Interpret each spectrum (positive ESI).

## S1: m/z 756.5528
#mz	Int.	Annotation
60.0817	3.2
86.0972	17.2	C5H12N+
125.0003	10.2	C2H6O4P+
184.0738	100.0
185.0772	2.8
756.5549	8.8	precursor
Level 3: PC 34:3 | C42H78NO8P | [M+H]+. Sum composition; the individual chains are not resolved. It comes off at 732 s.

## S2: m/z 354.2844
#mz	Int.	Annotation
59.0501	21.9	C3H7O+
87.0448	12.4	C4H7O2+
89.0604	2.5
101.0968	3.7
103.0760	100.0	C5H11O2+
104.0793	4.1
119.0708	3.1
163.1331	3.5
175.1333	6.2	C9H19O3+
C17H40NO6+; most likely C17H36O6 as [M+NH4]+. No structure assigned. Class: Organooxygen compounds. It comes off at 733 s.
Ranked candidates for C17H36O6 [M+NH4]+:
- CCCCOCCOCCOCOCCOCCOCCCC: 0.42
- something else: 0.58

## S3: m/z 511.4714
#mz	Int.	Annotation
57.0708	77.4	C4H9+
69.0706	4.7	C5H9+
71.0864	100.0	C5H11+
73.0291	7.4	C3H5O2+
83.0497	5.1	C5H7O+
85.1020	62.1	C6H13+
88.0764	9.7
89.0606	4.3
91.9299	3.4
99.1173	4.2	C7H15+
101.0604	36.9	C5H9O2+
111.0446	38.3	C6H7O2+
113.1331	9.4	C8H17+
127.1485	4.5	C9H19+
129.0550	40.7	C6H9O3+
147.0654	41.2	C6H11O4+
228.2313	15.2
256.2640	35.6
283.2638	31.2	C18H35O2+
311.2595	20.2	C19H35O3+
311.2957	10.6	C20H39O2+
329.2716	3.4
The ion is C32H63O4+. Class: Fatty Acyls. It comes off at 733 s.

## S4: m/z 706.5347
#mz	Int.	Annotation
60.0817	3.1
86.0972	16.9	C5H12N+
87.1004	3.9
125.0002	10.5	C2H6O4P+
184.0738	100.0
185.0774	20.3
186.0781	11.5
706.5374	4.1	precursor
Lipid: PC 30:0 (C38H76NO8P, [M+H]+). Only the total of carbons and double bonds is known. It comes off at 735 s.

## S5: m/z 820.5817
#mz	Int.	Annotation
60.0817	5.7	C3H10N+
86.0972	31.4	C5H12N+
91.9277	2.3
91.9339	3.9
125.0002	10.2
139.0161	7.8
184.0738	100.0
185.0775	4.7
198.0894	29.9
820.5784	11.7	precursor
The ion is C45H84NNaO8P+. Another ion of the same compound would help confirm this. It comes off at 735 s.

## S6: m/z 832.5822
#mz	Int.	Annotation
60.0817	3.7
86.0972	19.1	C5H12N+
125.0002	11.6	C2H6O4P+
184.0738	100.0
185.0775	2.9
832.5891	7.5	precursor
Lipid: PC 40:7 (C48H82NO8P, [M+H]+). It comes off at 736 s.

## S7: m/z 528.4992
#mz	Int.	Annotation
57.0708	80.9	C4H9+
71.0864	100.0	C5H11+
81.0707	3.3
83.0499	6.4	C5H7O+
83.0800	3.3
85.1019	75.8	C6H13+
86.0502	3.2
88.1127	4.9
91.9281	14.2
91.9343	7.5
95.0862	3.1
99.1176	5.4	C7H15+
101.0603	49.1	C5H9O2+
111.0445	32.4	C6H7O2+
113.1329	5.3	C8H17+
127.1487	3.9
129.0551	45.7	C6H9O3+
147.0657	37.9	C6H11O4+
311.2590	50.0
329.2694	16.7	C19H37O4+
511.4712	23.8	C32H63O4+
512.4726	4.7
C32H66NO4+; most likely C32H62O4 as [M+NH4]+. No structure assigned. It comes off at 736 s.
Ranked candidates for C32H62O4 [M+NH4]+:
- bis(11-methyldodecyl) hexanedioate, CC(C)CCCCCCCCCCOC(=O)CCCCC(=O)OCCCCCCCCCCC(C)C: 0.23
- ditridecyl hexanedioate, CCCCCCCCCCCCCOC(=O)CCCCC(=O)OCCCCCCCCCCCCC: 0.06
- bis(3-butylnonyl) hexanedioate, CCCCCCC(CCCC)CCOC(=O)CCCCC(=O)OCCC(CCCC)CCCCCC: 0.05
- something else: 0.66

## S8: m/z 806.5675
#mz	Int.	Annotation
60.0817	3.7
86.0972	18.3	C5H12N+
125.0003	10.9	C2H6O4P+
184.0739	100.0
185.0777	3.0
806.5712	6.5	precursor
Level 3: PC 38:6 | C46H80NO8P | [M+H]+. It comes off at 737 s.

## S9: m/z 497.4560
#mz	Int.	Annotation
55.0551	8.5	C4H7+
57.0708	86.2	C4H9+
71.0864	100.0	C5H11+
73.0293	8.1	C3H5O2+
83.0500	9.7	C5H7O+
85.1020	60.5	C6H13+
87.0449	4.1	C4H7O2+
89.0606	7.8
91.9270	4.6
91.9332	13.2
97.1018	3.4
99.1174	11.0	C7H15+
101.0604	44.7	C5H9O2+
104.1077	3.6
111.0445	38.9	C6H7O2+
127.1483	3.0
129.0551	46.7	C6H9O3+
147.0654	37.1	C6H11O4+
184.0746	9.2
297.2437	16.0	C18H33O3+
311.2589	12.7	C19H35O3+
315.2517	3.0
The ion is C31H61O4+. It comes off at 737 s.

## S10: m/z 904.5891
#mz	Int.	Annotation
67.0551	6.1	C5H7+
71.0863	5.3	C5H11+
79.0552	2.7
81.0707	7.2	C6H9+
85.1018	2.4
86.0972	21.6	C5H12N+
91.0550	2.2
91.9292	4.8
93.0705	4.4	C7H9+
95.0862	5.8	C7H11+
105.0706	2.3
125.0004	12.0	C2H6O4P+
133.1015	2.6
184.0739	100.0
185.0769	7.3
341.3044	10.1	C21H41O3+
627.5356	36.0	C41H71O4+
628.5426	10.2	C37H75NO4P+
Ion formula probably C47H87NO13P+. It comes off at 739 s.

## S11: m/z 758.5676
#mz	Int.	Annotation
60.0817	3.6
86.0972	16.8	C5H12N+
125.0003	10.2	C2H6O4P+
184.0738	100.0
185.0772	3.7
758.5710	7.8	precursor
PC 34:2, C42H80NO8P, [M+H]+; phosphatidylcholine by its class-specific fragments. Sum composition; the individual chains are not resolved. It comes off at 741 s.

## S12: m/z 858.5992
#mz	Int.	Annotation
60.0817	3.8
86.0972	20.0	C5H12N+
125.0004	12.4	C2H6O4P+
184.0739	100.0
185.0772	5.6
858.6064	4.3	precursor
Lipid: PC 42:8 (C50H84NO8P, [M+H]+). Only the total of carbons and double bonds is known. It comes off at 741 s.

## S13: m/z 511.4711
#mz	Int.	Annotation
55.0551	4.5	C4H7+
57.0708	83.9	C4H9+
69.0706	2.8
71.0864	100.0	C5H11+
83.0501	4.9	C5H7O+
85.1019	63.9	C6H13+
89.0605	2.9
91.9304	2.6
99.1175	12.9	C7H15+
101.0605	29.9	C5H9O2+
109.1020	3.0
111.0445	37.8	C6H7O2+
113.1332	5.0	C8H17+
129.0551	45.1	C6H9O3+
133.0853	3.4
147.0656	38.3	C6H11O4+
236.2381	11.7
264.2695	4.9
265.2712	4.3
311.2599	21.1	C19H35O3+
316.6624	3.0
509.4620	2.9
The ion is C32H63O4+. It comes off at 742 s.

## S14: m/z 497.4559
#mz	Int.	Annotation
55.0552	4.2	C4H7+
57.0708	81.9	C4H9+
69.0709	2.6
71.0864	100.0	C5H11+
83.0501	5.4	C5H7O+
83.0862	4.1	C6H11+
85.1019	66.3	C6H13+
89.0605	2.3
90.9108	2.4
91.9321	23.5
99.1177	5.4	C7H15+
101.0604	49.1	C5H9O2+
110.9771	2.2
111.0446	41.3	C6H7O2+
113.1330	5.1	C8H17+
129.0551	44.6	C6H9O3+
130.0587	2.3
147.0657	40.8	C6H11O4+
297.2433	16.2	C18H33O3+
311.2588	3.8
329.2696	2.4
388.8508	2.4
The ion is C31H61O4+. Class: Fatty Acyls. It comes off at 746 s.

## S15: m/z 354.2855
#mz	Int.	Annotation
57.0709	3.6
59.0501	22.2	C3H7O+
87.0448	11.5	C4H7O2+
89.0605	2.5
101.0968	3.0
103.0760	100.0	C5H11O2+
104.0794	3.8
119.0708	3.1
163.1332	3.1
175.1333	6.0	C9H19O3+
C17H40NO6+; most likely C17H36O6 as [M+NH4]+. No structure assigned. It comes off at 747 s.
Ranked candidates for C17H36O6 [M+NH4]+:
- CCCCOCCOCCOCOCCOCCOCCCC: 0.42
- something else: 0.58

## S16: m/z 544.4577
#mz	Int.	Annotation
57.0708	34.9	C4H9+
67.0552	6.4	C5H7+
71.0864	26.7	C5H11+
81.0707	17.4	C6H9+
85.1020	18.5	C6H13+
91.9297	6.4
95.0862	21.1	C7H11+
109.1017	6.1	C8H13+
127.1122	20.3	C8H15O+
137.1326	3.4
155.1433	22.7	C10H19O+
355.2849	100.0	C21H39O4+
356.2883	13.8
383.3161	43.6	C23H43O4+
384.3201	7.4
C31H62NO6+; most likely C31H58O6 as [M+NH4]+. No structure assigned. Class: Glycerolipids. It comes off at 748 s.

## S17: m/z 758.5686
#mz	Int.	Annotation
60.0817	3.7
86.0972	19.7	C5H12N+
125.0003	10.3	C2H6O4P+
184.0738	100.0
185.0773	2.8
758.5715	10.1	precursor
phosphatidylcholine; PC 34:2; C42H80NO8P; [M+H]+. It comes off at 749 s.

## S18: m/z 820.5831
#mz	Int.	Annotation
60.0817	4.3	C3H10N+
86.0972	19.4	C5H12N+
125.0003	10.4	C2H6O4P+
184.0738	100.0
185.0775	3.9
820.5855	7.9	precursor
The ion is C47H83NO8P+. It comes off at 751 s.

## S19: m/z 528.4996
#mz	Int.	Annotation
57.0708	75.2	C4H9+
69.0706	4.0
71.0864	100.0	C5H11+
79.0550	3.2
83.0498	3.8
85.1019	54.1	C6H13+
91.9287	5.8
91.9338	3.7
101.0605	41.6	C5H9O2+
111.0448	30.2	C6H7O2+
113.1331	6.9	C8H17+
116.0000	3.5
116.0077	3.3
129.0552	40.2	C6H9O3+
147.0657	38.5	C6H11O4+
311.2585	42.8
312.2625	5.4
315.0014	3.3
329.2704	14.2	C19H37O4+
511.4740	18.4	C32H63O4+
C32H66NO4+; most likely C32H62O4 as [M+NH4]+. No structure assigned. It comes off at 752 s.
Ranked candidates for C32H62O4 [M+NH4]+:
- bis(11-methyldodecyl) hexanedioate, CC(C)CCCCCCCCCCOC(=O)CCCCC(=O)OCCCCCCCCCCC(C)C: 0.23
- ditridecyl hexanedioate, CCCCCCCCCCCCCOC(=O)CCCCC(=O)OCCCCCCCCCCCCC: 0.06
- bis(3-butylnonyl) hexanedioate, CCCCCCC(CCCC)CCOC(=O)CCCCC(=O)OCCC(CCCC)CCCCCC: 0.05
- something else: 0.66

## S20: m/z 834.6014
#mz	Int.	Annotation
60.0817	3.4
86.0972	19.1	C5H12N+
125.0003	12.2	C2H6O4P+
184.0738	100.0
185.0775	4.2
834.6036	6.3	precursor
PC 40:6, C48H84NO8P, [M+H]+; phosphatidylcholine by its class-specific fragments. Only the total of carbons and double bonds is known. It comes off at 753 s.

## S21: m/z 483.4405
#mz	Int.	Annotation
57.0708	90.2	C4H9+
71.0864	100.0	C5H11+
85.1021	80.9	C6H13+
99.1175	10.6	C7H15+
101.0604	63.9	C5H9O2+
106.0093	6.7
107.0711	8.6	C4H11O3+
111.0444	50.9	C6H7O2+
129.0551	71.2	C6H9O3+
147.0653	47.7	C6H11O4+
243.9746	6.0
283.2273	7.9	C17H31O3+
297.2449	15.5	C18H33O3+
C30H59O4+; most likely C30H58O4 as [M+H]+. No structure assigned. Class: Fatty Acyls. It comes off at 753 s.
Ranked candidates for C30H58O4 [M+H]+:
- bis(10-methylundecyl) hexanedioate, CC(C)CCCCCCCCCOC(=O)CCCCC(=O)OCCCCCCCCCC(C)C: 0.24
- didodecyl hexanedioate, CCCCCCCCCCCCOC(=O)CCCCC(=O)OCCCCCCCCCCCC: 0.09
- bis(2-ethyldecyl) hexanedioate, CCCCCCCCC(CC)COC(=O)CCCCC(=O)OCC(CC)CCCCCCCC: 0.05
- bis(2-butyloctyl) hexanedioate, CCCCCCC(CCCC)COC(=O)CCCCC(=O)OCC(CCCC)CCCCCC: 0.04
- something else: 0.58

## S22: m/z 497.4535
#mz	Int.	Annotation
55.0551	4.3	C4H7+
57.0708	73.4	C4H9+
69.0706	3.6
71.0864	100.0	C5H11+
83.0501	3.6
85.1020	67.7	C6H13+
86.1054	2.2
87.0450	2.1
89.0604	6.9
91.9295	2.5
99.1175	8.1	C7H15+
101.0604	45.1	C5H9O2+
111.0447	38.2	C6H7O2+
111.1179	2.1
113.1325	5.7	C8H17+
129.0551	39.4	C6H9O3+
147.0656	35.5	C6H11O4+
148.0692	2.1
297.2430	17.3	C18H33O3+
311.2591	9.2	C19H35O3+
The ion is C31H61O4+. It comes off at 755 s.

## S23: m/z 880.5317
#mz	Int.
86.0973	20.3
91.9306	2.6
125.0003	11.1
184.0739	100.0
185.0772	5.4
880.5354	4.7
Not annotated. It comes off at 756 s.

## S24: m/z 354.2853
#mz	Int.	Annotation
59.0501	22.2	C3H7O+
87.0448	12.1	C4H7O2+
89.0605	2.5
101.0969	3.6
103.0761	100.0	C5H11O2+
104.0793	3.5
119.0708	3.7
163.1332	3.1
175.1333	6.1	C9H19O3+
354.2866	2.1	precursor
C17H40NO6+; most likely C17H36O6 as [M+NH4]+. No structure assigned. It comes off at 757 s.
Ranked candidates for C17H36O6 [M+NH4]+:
- CCCCOCCOCCOCOCCOCCOCCCC: 0.42
- something else: 0.58

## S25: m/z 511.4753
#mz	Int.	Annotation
55.0551	2.8
57.0708	86.9	C4H9+
71.0864	100.0	C5H11+
72.0898	2.7
73.0293	3.8
83.0500	8.2	C5H7O+
85.1019	66.5	C6H13+
89.0606	2.5
91.9292	13.3
97.1020	2.5
99.1176	12.1	C7H15+
101.0604	38.4	C5H9O2+
111.0445	33.7	C6H7O2+
111.1178	2.9
113.1331	3.8
129.0551	42.3	C6H9O3+
147.0654	31.1	C6H11O4+
168.8713	2.8
311.2589	21.6	C19H35O3+
329.2691	9.4	C19H37O4+
494.8149	2.1
The ion is C32H63O4+. Class: Fatty Acyls. It comes off at 759 s.

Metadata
Organism: Homo sapiens
Mass spectrometer: Q-Exactive
Preparation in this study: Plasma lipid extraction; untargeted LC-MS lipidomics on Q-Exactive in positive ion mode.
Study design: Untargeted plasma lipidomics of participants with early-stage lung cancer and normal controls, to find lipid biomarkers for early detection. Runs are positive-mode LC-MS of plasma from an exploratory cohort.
Material: plasma
Clinical group: early-stage lung cancer
Method: positive mode LC-MS, Q-Exactive
Data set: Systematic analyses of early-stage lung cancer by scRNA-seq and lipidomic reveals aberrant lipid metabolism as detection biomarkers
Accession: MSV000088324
